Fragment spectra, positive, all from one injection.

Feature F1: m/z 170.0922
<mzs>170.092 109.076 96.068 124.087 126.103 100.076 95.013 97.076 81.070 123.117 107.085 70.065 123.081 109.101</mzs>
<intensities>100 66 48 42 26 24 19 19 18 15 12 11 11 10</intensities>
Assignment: Likely formula C7H11N3O2 ([M+H]+, ion C7H12N3O2+). RT 2.4 min.
Fragment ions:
- 70.065 C4H8N+ loss of C3H4N2O2
- 81.070 C6H9+ loss of CH3N3O2
- 95.013 C5H3O2+ loss of C2H9N3
- 97.076 C5H9N2+ loss of C2H3NO2
- 100.076 C5H10NO+ loss of C2H2N2O
- 109.076 C6H9N2+ loss of CH3NO2
- 124.087 C6H10N3+ loss of CH2O2
- 126.103 C6H12N3+ loss of CO2
- 170.092 C7H12N3O2+ precursor
Structure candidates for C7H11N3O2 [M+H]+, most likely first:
- 3-methylhistidine, Cn1cncc1CC(N)C(=O)O, p=0.23
- 1-Methyl-L-histidine, Cn1cnc(CC(N)C(=O)O)c1, p=0.08
- other, p=0.69

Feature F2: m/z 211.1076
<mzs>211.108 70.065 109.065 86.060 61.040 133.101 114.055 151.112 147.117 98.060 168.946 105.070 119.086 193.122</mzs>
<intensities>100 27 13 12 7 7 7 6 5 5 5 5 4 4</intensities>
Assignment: Likely formula C10H14N2O3 ([M+H]+, ion C10H15N2O3+). Class: Carboxylic acids and derivatives. RT 2.6 min.
Fragment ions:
- 70.065 C4H8N+ loss of C6H7NO3
- 86.060 C4H8NO+ loss of C6H7NO2
- 98.060 C5H8NO+ loss of C5H7NO2
- 105.070 C8H9+ loss of C2H6N2O3
- 109.065 C7H9O+ loss of C3H6N2O2
- 114.055 C5H8NO2+ loss of C5H7NO
- 119.086 C9H11+ loss of CH4N2O3
- 211.108 C10H15N2O3+ precursor
Structure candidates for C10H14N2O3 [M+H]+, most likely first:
- Cyclic-Pro-hyp, O=C1C2CC(O)CN2C(=O)C2CCCN12, p=0.43
- other, p=0.57

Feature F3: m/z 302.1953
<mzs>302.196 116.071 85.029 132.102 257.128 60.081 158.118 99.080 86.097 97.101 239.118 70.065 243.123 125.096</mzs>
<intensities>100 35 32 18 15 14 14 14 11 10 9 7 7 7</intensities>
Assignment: Lipid: CAR 8:1;O (C15H27NO5, [M+H]+). The places of the oxygens and of any double bond are not determined. RT 2.9 min.
Fragment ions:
- 60.081 C3H10N+
- 70.065 C4H8N+
- 85.029 C4H5O2+
- 86.097 C5H12N+
- 97.101 C7H13+
- 99.080 C6H11O+
- 116.071 C5H10NO2+ loss of C10H18O3
- 125.096 C8H13O+ loss of C7H15NO4
- 132.102 C6H14NO2+ loss of C9H14O3
- 158.118 C8H16NO2+ loss of C7H12O3
- 243.123 C12H19O5+ loss of C3H9N
- 302.196 C15H28NO5+ precursor

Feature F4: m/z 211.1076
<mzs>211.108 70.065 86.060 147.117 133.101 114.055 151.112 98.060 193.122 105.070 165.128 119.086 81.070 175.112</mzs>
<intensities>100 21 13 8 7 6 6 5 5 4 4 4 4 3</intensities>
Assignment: Likely formula C10H14N2O3 ([M+H]+, ion C10H15N2O3+). Class: Carboxylic acids and derivatives. RT 3.5 min.
Fragment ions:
- 70.065 C4H8N+ loss of C6H7NO3
- 81.070 C6H9+ loss of C4H6N2O3
- 86.060 C4H8NO+ loss of C6H7NO2
- 98.060 C5H8NO+ loss of C5H7NO2
- 105.070 C8H9+ loss of C2H6N2O3
- 114.055 C5H8NO2+ loss of C5H7NO
- 119.086 C9H11+ loss of CH4N2O3
- 211.108 C10H15N2O3+ precursor
Structure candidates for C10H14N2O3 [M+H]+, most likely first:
- Cyclic-Pro-hyp, O=C1C2CC(O)CN2C(=O)C2CCCN12, p=0.43
- other, p=0.57

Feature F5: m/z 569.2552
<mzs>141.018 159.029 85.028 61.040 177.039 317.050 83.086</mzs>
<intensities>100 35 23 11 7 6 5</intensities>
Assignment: Not annotated. RT 3.7 min.

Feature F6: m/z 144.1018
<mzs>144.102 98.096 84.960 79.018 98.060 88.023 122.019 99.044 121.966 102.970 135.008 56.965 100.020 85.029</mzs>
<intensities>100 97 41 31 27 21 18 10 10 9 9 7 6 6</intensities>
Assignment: Composition C7H14NO2+; not identified further. RT 3.8 min.
Fragment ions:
- 79.018 C5H3O+ loss of C2H11NO
- 85.029 C4H5O2+ loss of C3H9N
- 98.060 C5H8NO+ loss of C2H6O
- 98.096 C6H12N+ loss of CH2O2
- 99.044 C5H7O2+ loss of C2H7N
- 144.102 C7H14NO2+ precursor

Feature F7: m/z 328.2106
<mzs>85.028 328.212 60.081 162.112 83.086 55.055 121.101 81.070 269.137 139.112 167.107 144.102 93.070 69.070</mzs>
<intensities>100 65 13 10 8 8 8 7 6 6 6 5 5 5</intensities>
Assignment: Level 3: CAR 10:2;O | C17H29NO5 | [M+H]+. RT 3.8 min.
Fragment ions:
- 55.055 C4H7+
- 60.081 C3H10N+
- 69.070 C5H9+
- 81.070 C6H9+
- 83.086 C6H11+
- 85.028 C4H5O2+
- 93.070 C7H9+
- 121.101 C9H13+
- 139.112 C9H15O+ loss of C8H15NO4
- 144.102 C7H14NO2+ loss of C10H16O3
- 162.112 C7H16NO3+ loss of C10H14O2
- 167.107 C10H15O2+ loss of C7H15NO3
- 328.212 C17H30NO5+ precursor

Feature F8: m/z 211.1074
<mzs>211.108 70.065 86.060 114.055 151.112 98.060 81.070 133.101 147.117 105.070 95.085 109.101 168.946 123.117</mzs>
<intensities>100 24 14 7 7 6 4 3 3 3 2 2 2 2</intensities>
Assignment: Likely formula C10H14N2O3 ([M+H]+, ion C10H15N2O3+). Class: Carboxylic acids and derivatives. RT 4.3 min.
Fragment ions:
- 70.065 C4H8N+ loss of C6H7NO3
- 81.070 C6H9+ loss of C4H6N2O3
- 86.060 C4H8NO+ loss of C6H7NO2
- 95.085 C7H11+ loss of C3H4N2O3
- 98.060 C5H8NO+ loss of C5H7NO2
- 105.070 C8H9+ loss of C2H6N2O3
- 109.101 C8H13+ loss of C2H2N2O3
- 114.055 C5H8NO2+ loss of C5H7NO
- 123.117 C9H15+ loss of CN2O3
- 211.108 C10H15N2O3+ precursor
Structure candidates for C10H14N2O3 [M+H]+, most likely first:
- Cyclic-Pro-hyp, O=C1C2CC(O)CN2C(=O)C2CCCN12, p=0.43
- other, p=0.57

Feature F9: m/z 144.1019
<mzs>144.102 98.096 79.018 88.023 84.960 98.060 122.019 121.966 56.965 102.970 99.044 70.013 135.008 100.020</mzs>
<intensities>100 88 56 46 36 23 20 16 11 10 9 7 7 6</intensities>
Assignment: Composition C7H14NO2+; not identified further. RT 4.6 min.
Fragment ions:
- 79.018 C5H3O+ loss of C2H11NO
- 98.060 C5H8NO+ loss of C2H6O
- 98.096 C6H12N+ loss of CH2O2
- 99.044 C5H7O2+ loss of C2H7N
- 144.102 C7H14NO2+ precursor

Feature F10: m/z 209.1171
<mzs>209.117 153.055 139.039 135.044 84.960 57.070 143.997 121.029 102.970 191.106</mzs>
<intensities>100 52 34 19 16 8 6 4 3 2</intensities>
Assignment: Composition C12H17O3+; not identified further. RT 5.2 min.
Fragment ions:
- 57.070 C4H9+ loss of C8H8O3
- 121.029 C7H5O2+ loss of C5H12O
- 135.044 C8H7O2+ loss of C4H10O
- 139.039 C7H7O3+ loss of C5H10
- 153.055 C8H9O3+ loss of C4H8
- 191.106 C12H15O2+ loss of H2O
- 209.117 C12H17O3+ precursor
Structure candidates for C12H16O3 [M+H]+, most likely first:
- 1-(2,4-dihydroxyphenyl)-3-methylpentan-1-one, CCC(C)CC(=O)c1ccc(O)cc1O, p=0.11
- 1-(2,4-dihydroxyphenyl)-3,3-dimethylbutan-1-one, CC(C)(C)CC(=O)c1ccc(O)cc1O, p=0.03
- other, p=0.86

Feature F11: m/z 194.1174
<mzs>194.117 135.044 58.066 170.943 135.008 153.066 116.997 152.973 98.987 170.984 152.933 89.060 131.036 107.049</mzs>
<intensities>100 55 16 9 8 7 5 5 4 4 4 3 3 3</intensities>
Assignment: Composition C11H16NO2+; not identified further. RT 5.2 min.
Fragment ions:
- 58.066 C3H8N+ loss of C8H8O2
- 107.049 C7H7O+ loss of C4H9NO
- 135.044 C8H7O2+ loss of C3H9N
- 194.117 C11H16NO2+ precursor

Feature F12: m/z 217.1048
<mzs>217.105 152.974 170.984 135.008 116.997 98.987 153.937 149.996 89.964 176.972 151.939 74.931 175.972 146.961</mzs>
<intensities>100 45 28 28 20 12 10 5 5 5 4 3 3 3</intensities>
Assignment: Unknown. RT 5.5 min.

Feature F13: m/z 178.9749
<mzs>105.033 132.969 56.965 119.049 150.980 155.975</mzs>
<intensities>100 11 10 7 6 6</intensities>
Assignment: Not annotated. RT 5.6 min.

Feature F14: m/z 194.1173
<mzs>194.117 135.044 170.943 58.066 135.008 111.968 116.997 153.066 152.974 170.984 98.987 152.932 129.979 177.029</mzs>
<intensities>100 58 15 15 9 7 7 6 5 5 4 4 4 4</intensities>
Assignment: Composition C11H16NO2+; not identified further. RT 5.7 min.
Fragment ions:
- 58.066 C3H8N+ loss of C8H8O2
- 135.044 C8H7O2+ loss of C3H9N
- 194.117 C11H16NO2+ precursor

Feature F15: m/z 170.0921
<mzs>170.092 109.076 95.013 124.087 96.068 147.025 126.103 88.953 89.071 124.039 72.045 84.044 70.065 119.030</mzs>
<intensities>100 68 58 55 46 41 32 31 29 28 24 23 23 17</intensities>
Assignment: Likely formula C7H11N3O2 ([M+H]+, ion C7H12N3O2+). RT 5.9 min.
Fragment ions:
- 70.065 C4H8N+ loss of C3H4N2O2
- 72.045 C3H6NO+ loss of C4H6N2O
- 84.044 C4H6NO+ loss of C3H6N2O
- 89.071 C3H9N2O+ loss of C4H3NO
- 95.013 C5H3O2+ loss of C2H9N3
- 109.076 C6H9N2+ loss of CH3NO2
- 124.039 C6H6NO2+ loss of CH6N2
- 124.087 C6H10N3+ loss of CH2O2
- 126.103 C6H12N3+ loss of CO2
- 170.092 C7H12N3O2+ precursor
Structure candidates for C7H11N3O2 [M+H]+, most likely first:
- 3-methylhistidine, Cn1cncc1CC(N)C(=O)O, p=0.27
- 1-Methyl-L-histidine, Cn1cnc(CC(N)C(=O)O)c1, p=0.11
- other, p=0.62

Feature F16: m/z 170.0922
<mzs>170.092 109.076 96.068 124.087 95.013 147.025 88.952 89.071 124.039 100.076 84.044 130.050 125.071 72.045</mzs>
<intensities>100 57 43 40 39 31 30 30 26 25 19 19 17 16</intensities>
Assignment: Likely formula C7H11N3O2 ([M+H]+, ion C7H12N3O2+). RT 6.5 min.
Fragment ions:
- 72.045 C3H6NO+ loss of C4H6N2O
- 84.044 C4H6NO+ loss of C3H6N2O
- 89.071 C3H9N2O+ loss of C4H3NO
- 95.013 C5H3O2+ loss of C2H9N3
- 100.076 C5H10NO+ loss of C2H2N2O
- 109.076 C6H9N2+ loss of CH3NO2
- 124.039 C6H6NO2+ loss of CH6N2
- 124.087 C6H10N3+ loss of CH2O2
- 125.071 C6H9N2O+ loss of CH3NO
- 170.092 C7H12N3O2+ precursor
Structure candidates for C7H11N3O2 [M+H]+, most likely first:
- 3-methylhistidine, Cn1cncc1CC(N)C(=O)O, p=0.27
- 1-Methyl-L-histidine, Cn1cnc(CC(N)C(=O)O)c1, p=0.11
- other, p=0.62

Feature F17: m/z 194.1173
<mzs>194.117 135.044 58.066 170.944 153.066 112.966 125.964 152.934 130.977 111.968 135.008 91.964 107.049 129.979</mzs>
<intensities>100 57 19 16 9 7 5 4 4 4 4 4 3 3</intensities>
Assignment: Composition C11H16NO2+; not identified further. RT 7.2 min.
Fragment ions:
- 58.066 C3H8N+ loss of C8H8O2
- 107.049 C7H7O+ loss of C4H9NO
- 135.044 C8H7O2+ loss of C3H9N
- 194.117 C11H16NO2+ precursor

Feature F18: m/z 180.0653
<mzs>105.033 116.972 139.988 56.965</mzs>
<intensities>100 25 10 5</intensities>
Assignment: Composition C9H10NO3+; not identified further. Class: Benzene and substituted derivatives. RT 7.5 min.
Fragment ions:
- 105.033 C7H5O+ loss of C2H5NO2

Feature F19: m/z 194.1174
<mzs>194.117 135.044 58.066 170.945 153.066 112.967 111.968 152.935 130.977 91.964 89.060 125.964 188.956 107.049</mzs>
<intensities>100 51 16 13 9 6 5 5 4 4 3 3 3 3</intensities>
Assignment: Composition C11H16NO2+; not identified further. RT 7.7 min.
Fragment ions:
- 58.066 C3H8N+ loss of C8H8O2
- 107.049 C7H7O+ loss of C4H9NO
- 135.044 C8H7O2+ loss of C3H9N
- 194.117 C11H16NO2+ precursor

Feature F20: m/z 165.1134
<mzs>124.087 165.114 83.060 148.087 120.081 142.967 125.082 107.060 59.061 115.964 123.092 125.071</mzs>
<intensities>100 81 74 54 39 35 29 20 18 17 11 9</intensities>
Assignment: Composition C8H13N4+; not identified further. RT 7.9 min.
Fragment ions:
- 59.061 C2H7N2+ loss of C6H6N2
- 83.060 C4H7N2+ loss of C4H6N2
- 107.060 C6H7N2+ loss of C2H6N2
- 123.092 C7H11N2+ loss of CH2N2
- 124.087 C6H10N3+ loss of C2H3N
- 125.082 C5H9N4+ loss of C3H4
- 148.087 C8H10N3+ loss of NH3
- 165.114 C8H13N4+ precursor

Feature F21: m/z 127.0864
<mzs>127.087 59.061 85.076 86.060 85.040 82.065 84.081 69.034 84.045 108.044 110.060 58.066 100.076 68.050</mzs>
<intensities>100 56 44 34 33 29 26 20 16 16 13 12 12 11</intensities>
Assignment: Composition C6H11N2O+; not identified further. RT 8.1 min.
Fragment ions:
- 58.066 C3H8N+ loss of C3H3NO
- 59.061 C2H7N2+ loss of C4H4O
- 68.050 C4H6N+ loss of C2H5NO
- 69.034 C4H5O+ loss of C2H6N2
- 82.065 C5H8N+ loss of CH3NO
- 84.045 C4H6NO+ loss of C2H5N
- 84.081 C5H10N+ loss of HNCO
- 85.040 C3H5N2O+ loss of C3H6
- 85.076 C4H9N2+ loss of C2H2O
- 86.060 C4H8NO+ loss of C2H3N
- 100.076 C5H10NO+ loss of HCN
- 110.060 C6H8NO+ loss of NH3
- 127.087 C6H11N2O+ precursor

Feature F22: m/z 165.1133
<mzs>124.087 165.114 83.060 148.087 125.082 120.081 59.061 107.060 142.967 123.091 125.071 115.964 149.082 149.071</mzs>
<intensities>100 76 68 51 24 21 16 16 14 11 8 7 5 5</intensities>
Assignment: Composition C8H13N4+; not identified further. RT 8.5 min.
Fragment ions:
- 59.061 C2H7N2+ loss of C6H6N2
- 83.060 C4H7N2+ loss of C4H6N2
- 107.060 C6H7N2+ loss of C2H6N2
- 123.091 C7H11N2+ loss of CH2N2
- 124.087 C6H10N3+ loss of C2H3N
- 125.082 C5H9N4+ loss of C3H4
- 148.087 C8H10N3+ loss of NH3
- 149.082 C7H9N4+ loss of CH4
- 165.114 C8H13N4+ precursor

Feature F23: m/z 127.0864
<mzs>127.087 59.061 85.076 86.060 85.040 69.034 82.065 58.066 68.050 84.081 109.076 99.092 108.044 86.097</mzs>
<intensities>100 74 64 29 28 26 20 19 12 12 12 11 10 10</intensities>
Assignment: Composition C6H11N2O+; not identified further. RT 8.6 min.
Fragment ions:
- 58.066 C3H8N+ loss of C3H3NO
- 59.061 C2H7N2+ loss of C4H4O
- 68.050 C4H6N+ loss of C2H5NO
- 69.034 C4H5O+ loss of C2H6N2
- 82.065 C5H8N+ loss of CH3NO
- 84.081 C5H10N+ loss of HNCO
- 85.040 C3H5N2O+ loss of C3H6
- 85.076 C4H9N2+ loss of C2H2O
- 86.060 C4H8NO+ loss of C2H3N
- 99.092 C5H11N2+ loss of CO
- 109.076 C6H9N2+ loss of H2O
- 127.087 C6H11N2O+ precursor

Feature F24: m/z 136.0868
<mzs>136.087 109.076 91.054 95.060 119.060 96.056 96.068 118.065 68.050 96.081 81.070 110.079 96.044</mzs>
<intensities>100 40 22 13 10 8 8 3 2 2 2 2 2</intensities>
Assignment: Composition C7H10N3+; not identified further. RT 8.6 min.
Fragment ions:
- 68.050 C4H6N+ loss of C3H4N2
- 81.070 C6H9+ loss of CHN3
- 95.060 C5H7N2+ loss of C2H3N
- 96.056 C4H6N3+ loss of C3H4
- 96.081 C6H10N+ loss of CN2
- 109.076 C6H9N2+ loss of HCN
- 119.060 C7H7N2+ loss of NH3
- 136.087 C7H10N3+ precursor

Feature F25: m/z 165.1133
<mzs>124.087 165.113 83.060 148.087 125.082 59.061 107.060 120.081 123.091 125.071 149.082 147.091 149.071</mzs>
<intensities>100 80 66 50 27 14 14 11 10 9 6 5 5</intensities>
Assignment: Composition C8H13N4+; not identified further. RT 9.0 min.
Fragment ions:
- 59.061 C2H7N2+ loss of C6H6N2
- 83.060 C4H7N2+ loss of C4H6N2
- 107.060 C6H7N2+ loss of C2H6N2
- 123.091 C7H11N2+ loss of CH2N2
- 124.087 C6H10N3+ loss of C2H3N
- 125.082 C5H9N4+ loss of C3H4
- 148.087 C8H10N3+ loss of NH3
- 149.082 C7H9N4+ loss of CH4
- 165.113 C8H13N4+ precursor

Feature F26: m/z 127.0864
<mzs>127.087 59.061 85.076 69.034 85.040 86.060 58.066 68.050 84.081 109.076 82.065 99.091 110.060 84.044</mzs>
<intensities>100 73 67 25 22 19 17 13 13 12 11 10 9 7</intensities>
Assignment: Composition C6H11N2O+; not identified further. RT 9.1 min.
Fragment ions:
- 58.066 C3H8N+ loss of C3H3NO
- 59.061 C2H7N2+ loss of C4H4O
- 68.050 C4H6N+ loss of C2H5NO
- 69.034 C4H5O+ loss of C2H6N2
- 82.065 C5H8N+ loss of CH3NO
- 84.044 C4H6NO+ loss of C2H5N
- 84.081 C5H10N+ loss of HNCO
- 85.040 C3H5N2O+ loss of C3H6
- 85.076 C4H9N2+ loss of C2H2O
- 86.060 C4H8NO+ loss of C2H3N
- 99.091 C5H11N2+ loss of CO
- 109.076 C6H9N2+ loss of H2O
- 110.060 C6H8NO+ loss of NH3
- 127.087 C6H11N2O+ precursor

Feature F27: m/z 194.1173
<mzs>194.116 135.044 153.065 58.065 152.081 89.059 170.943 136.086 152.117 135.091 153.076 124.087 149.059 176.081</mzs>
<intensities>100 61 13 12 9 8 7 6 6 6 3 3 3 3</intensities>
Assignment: Likely formula C11H15NO2 ([M+H]+, ion C11H16NO2+). RT 9.2 min.
Fragment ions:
- 58.065 C3H8N+ loss of C8H8O2
- 135.044 C8H7O2+ loss of C3H9N
- 149.059 C9H9O2+ loss of C2H7N
- 194.116 C11H16NO2+ precursor

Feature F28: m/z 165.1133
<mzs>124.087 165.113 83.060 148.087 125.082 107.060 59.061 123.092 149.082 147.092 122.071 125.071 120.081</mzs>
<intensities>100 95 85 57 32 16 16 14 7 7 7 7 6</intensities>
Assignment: Composition C8H13N4+; not identified further. RT 9.5 min.
Fragment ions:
- 59.061 C2H7N2+ loss of C6H6N2
- 83.060 C4H7N2+ loss of C4H6N2
- 107.060 C6H7N2+ loss of C2H6N2
- 122.071 C6H8N3+ loss of C2H5N
- 123.092 C7H11N2+ loss of CH2N2
- 124.087 C6H10N3+ loss of C2H3N
- 125.082 C5H9N4+ loss of C3H4
- 148.087 C8H10N3+ loss of NH3
- 149.082 C7H9N4+ loss of CH4
- 165.113 C8H13N4+ precursor

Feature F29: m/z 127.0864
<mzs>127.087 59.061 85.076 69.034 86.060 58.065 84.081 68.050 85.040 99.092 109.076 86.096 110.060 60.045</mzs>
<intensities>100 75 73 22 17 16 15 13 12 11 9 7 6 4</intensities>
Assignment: Composition C6H11N2O+; not identified further. RT 9.6 min.
Fragment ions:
- 58.065 C3H8N+ loss of C3H3NO
- 59.061 C2H7N2+ loss of C4H4O
- 60.045 C2H6NO+ loss of C4H5N
- 68.050 C4H6N+ loss of C2H5NO
- 69.034 C4H5O+ loss of C2H6N2
- 84.081 C5H10N+ loss of HNCO
- 85.040 C3H5N2O+ loss of C3H6
- 85.076 C4H9N2+ loss of C2H2O
- 86.060 C4H8NO+ loss of C2H3N
- 99.092 C5H11N2+ loss of CO
- 109.076 C6H9N2+ loss of H2O
- 110.060 C6H8NO+ loss of NH3
- 127.087 C6H11N2O+ precursor

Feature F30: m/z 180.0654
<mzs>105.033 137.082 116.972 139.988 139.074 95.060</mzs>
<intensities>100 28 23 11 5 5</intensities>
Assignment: Composition C9H10NO3+; not identified further. Class: Benzene and substituted derivatives. RT 9.8 min.
Fragment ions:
- 105.033 C7H5O+ loss of C2H5NO2

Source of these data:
Organism or sample type: Homo sapiens
Acquired on: Q Exactive
Material: urine
Method: C18 RP-UHPLC, positive mode, Q Exactive
Project: IIN - Seed Urine Data
